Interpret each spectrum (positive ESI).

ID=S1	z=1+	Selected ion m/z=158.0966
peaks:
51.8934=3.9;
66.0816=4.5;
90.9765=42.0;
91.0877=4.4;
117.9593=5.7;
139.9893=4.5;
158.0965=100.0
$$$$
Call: Unassigned. Elutes at 692 s.

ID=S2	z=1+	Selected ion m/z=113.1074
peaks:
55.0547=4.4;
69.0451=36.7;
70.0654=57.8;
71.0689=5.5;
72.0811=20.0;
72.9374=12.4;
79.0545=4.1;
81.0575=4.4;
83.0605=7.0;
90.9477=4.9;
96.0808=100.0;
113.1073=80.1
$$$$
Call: C6H13N2+; most likely C6H12N2 as [M+H]+. No structure assigned. Estimated probability 0.97. Elutes at 704 s.
Candidates for C6H12N2 [M+H]+, with the chance of each: 0.06 2,4,5-trimethyl-2,3-dihydro-1H-imidazole, CC1=C(C)NC(C)N1 | 0.06 5,6-dimethyl-1,2,3,6-tetrahydropyrazine, CC1=NCCNC1C | 0.88 other
Fragment ions: 55.0547 C4H7+ | 69.0451 C3H5N2+ | 70.0654 C4H8N+ | 72.0811 C4H10N+ | 83.0605 C4H7N2+ | 96.0808 C6H10N+ | 113.1073 precursor

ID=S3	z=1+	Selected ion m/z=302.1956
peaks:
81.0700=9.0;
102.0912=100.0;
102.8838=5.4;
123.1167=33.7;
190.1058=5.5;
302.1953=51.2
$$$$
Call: Composition C15H28NO5+; not identified further. Estimated probability 0.99. Elutes at 37 s.
Candidates for C15H27NO5 [M+H]+, with the chance of each: 0.14 CC1(C)CC(OC(=O)CCC(=O)O)CC(C)(C)N1CCO | 0.03 CCON1C(C)(C)CC(OC(=O)CCC(=O)O)CC1(C)C | 0.83 other
Fragment ions: 81.0700 C6H9+ | 102.0912 C5H12NO+ | 123.1167 C9H15+ | 302.1953 precursor

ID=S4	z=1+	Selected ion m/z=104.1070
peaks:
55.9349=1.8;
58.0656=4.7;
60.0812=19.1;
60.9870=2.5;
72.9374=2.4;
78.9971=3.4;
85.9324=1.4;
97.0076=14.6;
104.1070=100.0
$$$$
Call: Best structure, with high confidence: Choline, C[N+](C)(C)CCO (C5H14NO, [M]+). Estimated probability 0.94. Elutes at 15 s.
Candidates for C5H14NO [M]+, with the chance of each: 0.94 Choline, C[N+](C)(C)CCO | 0.06 other
Fragment ions: 58.0656 C3H8N+ dimethyliminium | 60.0812 C3H10N+ protonated trimethylamine | 104.1070 precursor

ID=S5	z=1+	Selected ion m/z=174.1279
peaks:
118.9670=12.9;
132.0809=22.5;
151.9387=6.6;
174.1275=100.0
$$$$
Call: C12H16N+; most likely C12H15N as [M+H]+. No structure assigned. Estimated probability 0.90. Elutes at 567 s.
Fragment ions: 132.0809 C9H10N+ | 174.1275 precursor

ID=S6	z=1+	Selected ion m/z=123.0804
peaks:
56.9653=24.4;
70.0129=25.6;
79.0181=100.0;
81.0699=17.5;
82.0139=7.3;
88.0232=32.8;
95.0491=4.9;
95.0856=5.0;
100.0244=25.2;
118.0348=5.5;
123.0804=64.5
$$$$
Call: C8H11O+; most likely C8H10O as [M+H]+. No structure assigned. Estimated probability 0.96. Elutes at 251 s.
Fragment ions: 79.0181 C5H3O+ | 81.0699 C6H9+ | 95.0491 C6H7O+ | 95.0856 C7H11+ | 123.0804 precursor

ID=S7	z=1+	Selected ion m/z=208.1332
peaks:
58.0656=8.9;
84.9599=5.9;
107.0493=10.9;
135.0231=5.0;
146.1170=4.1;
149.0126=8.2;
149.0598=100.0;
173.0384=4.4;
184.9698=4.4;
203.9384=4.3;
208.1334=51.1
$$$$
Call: Composition C12H18NO2+; not identified further. Estimated probability 1.00. Elutes at 16 s.
Fragment ions: 58.0656 C3H8N+ | 107.0493 C7H7O+ | 149.0598 C9H9O2+ | 208.1334 precursor

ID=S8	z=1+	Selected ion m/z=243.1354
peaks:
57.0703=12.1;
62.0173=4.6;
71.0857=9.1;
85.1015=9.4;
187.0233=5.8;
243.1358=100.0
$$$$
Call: Composition C14H20NaO2+; not identified further. Another ion of the same compound would help confirm this. Estimated probability 0.96. Elutes at 366 s.
Fragment ions: 57.0703 C4H9+ | 71.0857 C5H11+ | 85.1015 C6H13+ | 243.1358 precursor

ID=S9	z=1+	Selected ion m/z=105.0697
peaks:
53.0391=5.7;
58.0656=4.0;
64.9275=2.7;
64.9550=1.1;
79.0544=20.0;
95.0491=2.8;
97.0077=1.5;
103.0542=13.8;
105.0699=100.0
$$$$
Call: Composition C8H9+; not identified further. Estimated probability 1.00. Elutes at 304 s.
Fragment ions: 53.0391 C4H5+ | 79.0544 C6H7+ | 105.0699 precursor

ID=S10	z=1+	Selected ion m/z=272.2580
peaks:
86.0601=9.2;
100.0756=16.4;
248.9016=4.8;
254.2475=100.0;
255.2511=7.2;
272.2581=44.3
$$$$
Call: C16H34NO2+; most likely C16H33NO2 as [M+H]+. No structure assigned. Estimated probability 0.81. Elutes at 307 s.
Candidates for C16H33NO2 [M+H]+, with the chance of each: 0.11 CCCCCCCCCCCCN1CCOC(O)C1 (in silico) | 0.89 other
Fragment ions: 86.0601 C4H8NO+ | 100.0756 C5H10NO+ | 254.2475 C16H32NO+ | 272.2581 precursor

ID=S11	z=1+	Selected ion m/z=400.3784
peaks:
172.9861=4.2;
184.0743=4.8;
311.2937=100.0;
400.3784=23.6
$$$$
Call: Composition C24H50NO3+; not identified further. Estimated probability 0.98. Elutes at 449 s.
Fragment ions: 311.2937 C20H39O2+ | 400.3784 precursor

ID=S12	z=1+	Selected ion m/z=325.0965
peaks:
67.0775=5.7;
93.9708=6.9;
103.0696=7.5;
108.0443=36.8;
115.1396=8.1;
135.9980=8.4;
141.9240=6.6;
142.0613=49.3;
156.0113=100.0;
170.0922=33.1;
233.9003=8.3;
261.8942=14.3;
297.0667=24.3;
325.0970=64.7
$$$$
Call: C13H17N4O4S+; most likely C13H16N4O4S as [M+H]+. No structure assigned. Class: Benzene and substituted derivatives. Estimated probability 0.96. Elutes at 244 s.
Candidates for C13H16N4O4S [M+H]+, with the chance of each: 0.09 CCOc1nc(NS(=O)(=O)c2ccc(N)cc2)cc(OC)n1 (in silico) | 0.05 CCOc1cc(NS(=O)(=O)c2ccc(N)cc2)nc(OC)n1 (in silico) | 0.03 CCOc1cc(OC)nc(NS(=O)(=O)c2ccc(N)cc2)n1 (in silico) | 0.83 other
Fragment ions: 108.0443 C6H6NO+ | 142.0613 C5H8N3O2+ | 156.0113 C6H6NO2S+ | 170.0922 C7H12N3O2+ | 325.0970 precursor

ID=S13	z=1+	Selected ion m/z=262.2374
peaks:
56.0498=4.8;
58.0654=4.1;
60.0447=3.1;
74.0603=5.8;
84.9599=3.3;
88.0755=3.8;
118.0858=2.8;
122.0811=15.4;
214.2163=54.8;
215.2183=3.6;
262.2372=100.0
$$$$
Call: Composition C14H32NO3+; not identified further. Estimated probability 0.98. Elutes at 261 s.
Fragment ions: 56.0498 C3H6N+ | 58.0654 C3H8N+ | 60.0447 C2H6NO+ | 74.0603 C3H8NO+ | 88.0755 C4H10NO+ | 118.0858 C5H12NO2+ | 122.0811 C4H12NO3+ | 214.2163 C13H28NO+ | 262.2372 precursor

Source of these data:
MS platform: Q Exactive
Sample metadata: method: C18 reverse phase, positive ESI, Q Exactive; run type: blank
Study: ABX 3D Mouse Plates 17-21
